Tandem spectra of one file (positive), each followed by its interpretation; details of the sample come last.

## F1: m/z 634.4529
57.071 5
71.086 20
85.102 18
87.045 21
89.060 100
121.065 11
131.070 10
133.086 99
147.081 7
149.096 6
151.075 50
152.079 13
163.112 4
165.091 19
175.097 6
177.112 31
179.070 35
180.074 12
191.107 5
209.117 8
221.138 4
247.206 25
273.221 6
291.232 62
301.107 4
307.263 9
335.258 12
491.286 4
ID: Formula C33H60O10, ion [M+NH4]+. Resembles Nonoxynol-9 (CCCCCCCCCc1ccc(OCCOCCOCCOCCOCCOCCOCCOCCOCCO)cc1) but not peak for peak; possibly an isomer. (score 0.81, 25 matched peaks). Elutes at 3026 s.
Annotated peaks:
  57.071 = C4H9+
  71.086 = C5H11+
  85.102 = C6H13+
  87.045 = C4H7O2+
  89.060 = C4H9O2+
  121.065 = C8H9O+
  131.070 = C6H11O3+
  133.086 = C6H13O3+
  147.081 = C10H11O+
  149.096 = C10H13O+
  163.112 = C11H15O+
  165.091 = C10H13O2+
  175.097 = C8H15O4+
  177.112 = C8H17O4+
  191.107 = C12H15O2+
  209.117 = C12H17O3+
  221.138 = C10H21O5+
  247.206 = C17H27O+
  273.221 = C19H29O+
  291.232 = C19H31O2+
  335.258 = C21H35O3+
  491.286 = C24H43O10+

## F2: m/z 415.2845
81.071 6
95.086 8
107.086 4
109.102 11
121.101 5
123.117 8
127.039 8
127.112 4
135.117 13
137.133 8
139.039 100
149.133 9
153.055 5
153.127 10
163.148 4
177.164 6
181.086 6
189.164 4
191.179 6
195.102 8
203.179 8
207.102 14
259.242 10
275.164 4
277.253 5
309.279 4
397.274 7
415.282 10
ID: Ion formula C26H39O4+; adduct and structure open. Elutes at 3028 s.
Annotated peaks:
  81.071 = C6H9+
  95.086 = C7H11+
  109.102 = C8H13+
  121.101 = C9H13+
  123.117 = C9H15+
  127.039 = C6H7O3+
  127.112 = C8H15O+
  135.117 = C10H15+
  137.133 = C10H17+
  139.039 = C7H7O3+
  149.133 = C11H17+
  153.055 = C8H9O3+
  153.127 = C10H17O+
  177.164 = C13H21+
  181.086 = C10H13O3+
  191.179 = C14H23+
  195.102 = C11H15O3+
  203.179 = C15H23+
  207.102 = C12H15O3+
  259.242 = C19H31+
  277.253 = C19H33O+
  397.274 = C26H37O3+
  415.282 = C26H39O4+ precursor

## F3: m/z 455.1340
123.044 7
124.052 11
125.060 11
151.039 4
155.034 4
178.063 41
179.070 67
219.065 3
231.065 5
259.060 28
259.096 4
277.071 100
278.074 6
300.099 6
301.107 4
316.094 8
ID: Ion formula C24H23O9+; adduct and structure open. Elutes at 3034 s.
Annotated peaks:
  123.044 = C7H7O2+
  124.052 = C7H8O2+•
  125.060 = C7H9O2+
  178.063 = C10H10O3+•
  179.070 = C10H11O3+
  231.065 = C13H11O4+
  259.060 = C14H11O5+
  277.071 = C14H13O6+
  301.107 = C17H17O5+

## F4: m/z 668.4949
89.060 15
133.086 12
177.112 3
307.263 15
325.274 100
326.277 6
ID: C34H70NO11+; most likely C34H66O11 as [M+NH4]+. No structure assigned. Elutes at 3035 s.
Annotated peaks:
  89.060 = C4H9O2+
  133.086 = C6H13O3+
  307.263 = C20H35O2+
  325.274 = C20H37O3+

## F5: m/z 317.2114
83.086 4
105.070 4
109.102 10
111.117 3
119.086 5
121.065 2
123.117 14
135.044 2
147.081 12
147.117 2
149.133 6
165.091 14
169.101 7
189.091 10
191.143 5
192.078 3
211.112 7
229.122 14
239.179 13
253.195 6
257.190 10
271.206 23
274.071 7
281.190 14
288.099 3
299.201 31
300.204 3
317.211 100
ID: Ion formula C20H29O3+; adduct and structure open. Elutes at 3036 s.
Annotated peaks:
  83.086 = C6H11+
  105.070 = C8H9+
  109.102 = C8H13+
  111.117 = C8H15+
  119.086 = C9H11+
  121.065 = C8H9O+
  123.117 = C9H15+
  135.044 = C8H7O2+
  147.081 = C10H11O+
  147.117 = C11H15+
  149.133 = C11H17+
  165.091 = C10H13O2+
  169.101 = C13H13+
  189.091 = C12H13O2+
  191.143 = C13H19O+
  229.122 = C15H17O2+
  239.179 = C18H23+
  253.195 = C19H25+
  257.190 = C18H25O+
  271.206 = C19H27O+
  281.190 = C20H25O+
  299.201 = C20H27O2+
  317.211 = C20H29O3+ precursor

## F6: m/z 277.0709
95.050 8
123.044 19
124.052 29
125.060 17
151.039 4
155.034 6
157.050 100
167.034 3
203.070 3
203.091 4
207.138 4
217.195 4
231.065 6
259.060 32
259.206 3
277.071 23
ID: Ion C14H13O6+; neutral C14H12O6, RDBE 9; structure open. Elutes at 3038 s.
Annotated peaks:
  95.050 = C6H7O+
  123.044 = C7H7O2+
  124.052 = C7H8O2+•
  125.060 = C7H9O2+
  151.039 = C8H7O3+
  155.034 = C7H7O4+
  157.050 = C7H9O4+
  231.065 = C13H11O4+
  259.060 = C14H11O5+
  277.071 = C14H13O6+ precursor

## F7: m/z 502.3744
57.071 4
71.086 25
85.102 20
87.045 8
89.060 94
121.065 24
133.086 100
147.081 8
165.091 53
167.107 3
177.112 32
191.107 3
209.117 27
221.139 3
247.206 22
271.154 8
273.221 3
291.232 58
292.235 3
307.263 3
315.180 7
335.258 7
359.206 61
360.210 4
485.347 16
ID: Ion formula C27H52NO7+; adduct and structure open. Elutes at 3040 s.
Annotated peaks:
  57.071 = C4H9+
  71.086 = C5H11+
  85.102 = C6H13+
  87.045 = C4H7O2+
  121.065 = C8H9O+
  147.081 = C10H11O+
  165.091 = C10H13O2+
  209.117 = C12H17O3+
  247.206 = C17H27O+
  315.180 = C16H27O6+
  359.206 = C18H31O7+
  485.347 = C27H49O7+

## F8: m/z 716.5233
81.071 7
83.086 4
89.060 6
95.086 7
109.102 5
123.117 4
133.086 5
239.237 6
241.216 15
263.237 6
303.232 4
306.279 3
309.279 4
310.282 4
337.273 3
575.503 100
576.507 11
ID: PE 34:2, C39H74NO8P, [M+H]+; phosphatidylethanolamine by its class-specific fragments. Elutes at 3047 s.
Annotated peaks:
  81.071 = C6H9+
  95.086 = C7H11+
  109.102 = C8H13+
  123.117 = C9H15+
  239.237 = C16H31O+
  241.216 = C15H29O2+
  263.237 = C18H31O+
  303.232 = C20H31O2+
  575.503 = C37H67O4+

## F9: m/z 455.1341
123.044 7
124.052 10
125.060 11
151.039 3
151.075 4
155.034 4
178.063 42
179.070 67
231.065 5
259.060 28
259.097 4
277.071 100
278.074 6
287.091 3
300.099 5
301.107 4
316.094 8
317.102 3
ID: Ion formula C24H23O9+; adduct and structure open. Elutes at 3050 s.
Annotated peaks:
  123.044 = C7H7O2+
  124.052 = C7H8O2+•
  125.060 = C7H9O2+
  151.075 = C9H11O2+
  178.063 = C10H10O3+•
  179.070 = C10H11O3+
  231.065 = C13H11O4+
  259.060 = C14H11O5+
  259.097 = C15H15O4+
  277.071 = C14H13O6+

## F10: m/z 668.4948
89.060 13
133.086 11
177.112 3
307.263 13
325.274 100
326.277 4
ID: C34H70NO11+; most likely C34H66O11 as [M+NH4]+. No structure assigned. Elutes at 3052 s.
Annotated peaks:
  89.060 = C4H9O2+
  133.086 = C6H13O3+
  307.263 = C20H35O2+
  325.274 = C20H37O3+

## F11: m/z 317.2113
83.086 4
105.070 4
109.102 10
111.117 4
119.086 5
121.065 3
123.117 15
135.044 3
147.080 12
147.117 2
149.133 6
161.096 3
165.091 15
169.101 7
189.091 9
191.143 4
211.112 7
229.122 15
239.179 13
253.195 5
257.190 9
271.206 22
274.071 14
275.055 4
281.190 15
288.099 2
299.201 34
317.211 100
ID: Ion formula C20H29O3+; adduct and structure open. Elutes at 3053 s.
Annotated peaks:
  83.086 = C6H11+
  105.070 = C8H9+
  109.102 = C8H13+
  111.117 = C8H15+
  119.086 = C9H11+
  121.065 = C8H9O+
  123.117 = C9H15+
  135.044 = C8H7O2+
  147.080 = C10H11O+
  147.117 = C11H15+
  149.133 = C11H17+
  161.096 = C11H13O+
  165.091 = C10H13O2+
  169.101 = C13H13+
  189.091 = C12H13O2+
  191.143 = C13H19O+
  229.122 = C15H17O2+
  239.179 = C18H23+
  253.195 = C19H25+
  257.190 = C18H25O+
  271.206 = C19H27O+
  281.190 = C20H25O+
  299.201 = C20H27O2+
  317.211 = C20H29O3+ precursor

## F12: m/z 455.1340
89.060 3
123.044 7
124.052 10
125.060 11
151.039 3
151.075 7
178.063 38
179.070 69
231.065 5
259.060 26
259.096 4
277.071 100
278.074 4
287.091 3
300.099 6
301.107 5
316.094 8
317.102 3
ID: C24H23O9+; most likely C24H22O9 as [M+H]+. No structure assigned. Elutes at 3066 s.
Annotated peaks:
  123.044 = C7H7O2+
  124.052 = C7H8O2+•
  125.060 = C7H9O2+
  151.075 = C9H11O2+
  178.063 = C10H10O3+•
  179.070 = C10H11O3+
  231.065 = C13H11O4+
  259.060 = C14H11O5+
  277.071 = C14H13O6+
  301.107 = C17H17O5+

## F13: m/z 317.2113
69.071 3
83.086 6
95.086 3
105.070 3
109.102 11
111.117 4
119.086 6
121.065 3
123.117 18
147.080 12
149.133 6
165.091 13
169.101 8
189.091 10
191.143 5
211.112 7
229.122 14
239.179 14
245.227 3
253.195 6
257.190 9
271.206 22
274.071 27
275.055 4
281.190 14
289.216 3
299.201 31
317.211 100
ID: Ion formula C20H29O3+; adduct and structure open. May be an in-source fragment. Elutes at 3070 s.
Annotated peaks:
  69.071 = C5H9+
  83.086 = C6H11+
  95.086 = C7H11+
  105.070 = C8H9+
  109.102 = C8H13+
  111.117 = C8H15+
  119.086 = C9H11+
  121.065 = C8H9O+
  123.117 = C9H15+
  147.080 = C10H11O+
  149.133 = C11H17+
  165.091 = C10H13O2+
  169.101 = C13H13+
  189.091 = C12H13O2+
  191.143 = C13H19O+
  229.122 = C15H17O2+
  239.179 = C18H23+
  245.227 = C18H29+
  253.195 = C19H25+
  257.190 = C18H25O+
  271.206 = C19H27O+
  281.190 = C20H25O+
  299.201 = C20H27O2+
  317.211 = C20H29O3+ precursor

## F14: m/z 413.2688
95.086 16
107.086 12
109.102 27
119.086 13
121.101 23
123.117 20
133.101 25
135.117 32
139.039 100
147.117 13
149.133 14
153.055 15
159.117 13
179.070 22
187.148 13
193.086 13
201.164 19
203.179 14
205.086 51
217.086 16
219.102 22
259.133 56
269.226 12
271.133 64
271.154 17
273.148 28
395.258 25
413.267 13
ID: Ion formula C26H37O4+; adduct and structure open. Elutes at 3073 s.
Annotated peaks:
  95.086 = C7H11+
  107.086 = C8H11+
  109.102 = C8H13+
  119.086 = C9H11+
  121.101 = C9H13+
  123.117 = C9H15+
  133.101 = C10H13+
  135.117 = C10H15+
  139.039 = C7H7O3+
  147.117 = C11H15+
  149.133 = C11H17+
  153.055 = C8H9O3+
  159.117 = C12H15+
  179.070 = C10H11O3+
  187.148 = C14H19+
  193.086 = C11H13O3+
  201.164 = C15H21+
  203.179 = C15H23+
  205.086 = C12H13O3+
  217.086 = C13H13O3+
  219.102 = C13H15O3+
  259.133 = C16H19O3+
  269.226 = C20H29+
  271.133 = C17H19O3+
  395.258 = C26H35O3+
  413.267 = C26H37O4+ precursor

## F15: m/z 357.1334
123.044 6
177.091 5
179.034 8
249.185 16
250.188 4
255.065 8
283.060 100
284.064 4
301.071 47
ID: C20H21O6+; most likely C20H20O6 as [M+H]+. No structure assigned. Elutes at 3075 s.
Annotated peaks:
  123.044 = C7H7O2+
  177.091 = C11H13O2+
  179.034 = C9H7O4+
  255.065 = C15H11O4+
  283.060 = C16H11O5+
  301.071 = C16H13O6+

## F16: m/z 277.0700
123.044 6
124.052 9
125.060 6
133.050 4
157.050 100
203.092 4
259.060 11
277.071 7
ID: Ion C14H13O6+; neutral C14H12O6, RDBE 9; structure open. Elutes at 3077 s.
Annotated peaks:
  123.044 = C7H7O2+
  125.060 = C7H9O2+
  157.050 = C7H9O4+
  259.060 = C14H11O5+
  277.071 = C14H13O6+ precursor

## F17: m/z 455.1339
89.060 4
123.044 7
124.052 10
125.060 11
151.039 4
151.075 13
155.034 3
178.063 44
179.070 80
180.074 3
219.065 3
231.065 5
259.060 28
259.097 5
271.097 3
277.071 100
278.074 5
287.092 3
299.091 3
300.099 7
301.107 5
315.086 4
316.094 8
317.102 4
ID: Ion formula C24H23O9+; adduct and structure open. Elutes at 3082 s.
Annotated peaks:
  123.044 = C7H7O2+
  124.052 = C7H8O2+•
  125.060 = C7H9O2+
  151.039 = C8H7O3+
  151.075 = C9H11O2+
  178.063 = C10H10O3+•
  179.070 = C10H11O3+
  231.065 = C13H11O4+
  259.060 = C14H11O5+
  259.097 = C15H15O4+
  277.071 = C14H13O6+
  301.107 = C17H17O5+
  315.086 = C17H15O6+

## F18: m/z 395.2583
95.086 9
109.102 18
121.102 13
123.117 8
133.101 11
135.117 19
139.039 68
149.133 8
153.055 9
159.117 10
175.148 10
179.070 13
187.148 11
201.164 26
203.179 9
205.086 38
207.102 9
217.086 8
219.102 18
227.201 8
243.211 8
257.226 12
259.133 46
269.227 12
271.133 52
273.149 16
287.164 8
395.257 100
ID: Ion formula probably C26H35O3+. Elutes at 3082 s.
Annotated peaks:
  95.086 = C7H11+
  109.102 = C8H13+
  121.102 = C9H13+
  123.117 = C9H15+
  133.101 = C10H13+
  135.117 = C10H15+
  139.039 = C7H7O3+
  149.133 = C11H17+
  153.055 = C8H9O3+
  159.117 = C12H15+
  175.148 = C13H19+
  179.070 = C10H11O3+
  187.148 = C14H19+
  201.164 = C15H21+
  203.179 = C15H23+
  205.086 = C12H13O3+
  207.102 = C12H15O3+
  217.086 = C13H13O3+
  219.102 = C13H15O3+
  227.201 = C14H27O2+
  243.211 = C18H27+
  257.226 = C19H29+
  259.133 = C16H19O3+
  269.227 = C20H29+
  271.133 = C17H19O3+
  273.149 = C17H21O3+
  287.164 = C18H23O3+
  395.257 = C26H35O3+ precursor

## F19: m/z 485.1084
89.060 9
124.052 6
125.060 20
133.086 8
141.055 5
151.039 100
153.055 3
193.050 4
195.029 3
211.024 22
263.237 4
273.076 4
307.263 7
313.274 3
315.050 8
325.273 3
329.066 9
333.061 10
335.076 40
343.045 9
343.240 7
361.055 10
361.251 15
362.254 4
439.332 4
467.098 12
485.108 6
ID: Ion formula C24H21O11+; adduct and structure open. Elutes at 3083 s.
Annotated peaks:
  89.060 = C4H9O2+
  125.060 = C7H9O2+
  141.055 = C7H9O3+
  151.039 = C8H7O3+
  193.050 = C10H9O4+
  211.024 = C9H7O6+
  315.050 = C16H11O7+
  329.066 = C17H13O7+
  333.061 = C16H13O8+
  335.076 = C16H15O8+
  343.045 = C17H11O8+
  361.055 = C17H13O9+
  467.098 = C24H19O10+
  485.108 = C24H21O11+ precursor

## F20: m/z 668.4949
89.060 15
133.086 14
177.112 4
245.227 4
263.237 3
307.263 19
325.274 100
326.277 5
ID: C34H70NO11+; most likely C34H66O11 as [M+NH4]+. No structure assigned. Elutes at 3085 s.
Annotated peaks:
  89.060 = C4H9O2+
  133.086 = C6H13O3+
  177.112 = C8H17O4+
  307.263 = C20H35O2+
  325.274 = C20H37O3+

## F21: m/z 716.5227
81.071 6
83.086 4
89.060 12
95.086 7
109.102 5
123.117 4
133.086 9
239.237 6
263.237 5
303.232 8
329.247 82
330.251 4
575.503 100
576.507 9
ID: Level 3: PE 34:2 | C39H74NO8P | [M+H]+. Elutes at 3096 s.
Annotated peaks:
  81.071 = C6H9+
  95.086 = C7H11+
  109.102 = C8H13+
  239.237 = C16H31O+
  263.237 = C18H31O+
  303.232 = C20H31O2+
  329.247 = C22H33O2+
  575.503 = C37H67O4+

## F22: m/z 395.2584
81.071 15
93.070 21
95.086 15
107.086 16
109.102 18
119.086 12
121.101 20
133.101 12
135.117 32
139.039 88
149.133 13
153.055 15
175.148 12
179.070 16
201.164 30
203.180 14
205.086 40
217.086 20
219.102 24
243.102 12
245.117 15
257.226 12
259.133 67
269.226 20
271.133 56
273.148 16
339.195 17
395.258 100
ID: Ion formula probably C26H35O3+. Elutes at 3098 s.
Annotated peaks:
  81.071 = C6H9+
  93.070 = C7H9+
  95.086 = C7H11+
  107.086 = C8H11+
  109.102 = C8H13+
  119.086 = C9H11+
  121.101 = C9H13+
  133.101 = C10H13+
  135.117 = C10H15+
  139.039 = C7H7O3+
  149.133 = C11H17+
  153.055 = C8H9O3+
  175.148 = C13H19+
  179.070 = C10H11O3+
  201.164 = C15H21+
  203.180 = C15H23+
  205.086 = C12H13O3+
  217.086 = C13H13O3+
  219.102 = C13H15O3+
  243.102 = C15H15O3+
  245.117 = C15H17O3+
  257.226 = C19H29+
  259.133 = C16H19O3+
  269.226 = C20H29+
  271.133 = C17H19O3+
  273.148 = C17H21O3+
  339.195 = C22H27O3+
  395.258 = C26H35O3+ precursor

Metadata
Species: Aspergillus nidulans
Acquired on: Q Exactive
Preparation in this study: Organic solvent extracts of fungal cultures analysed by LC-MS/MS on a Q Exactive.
Sample: extract: organic solvent extract; genotype: rpdA knockdown; strain: FGSC A4
Data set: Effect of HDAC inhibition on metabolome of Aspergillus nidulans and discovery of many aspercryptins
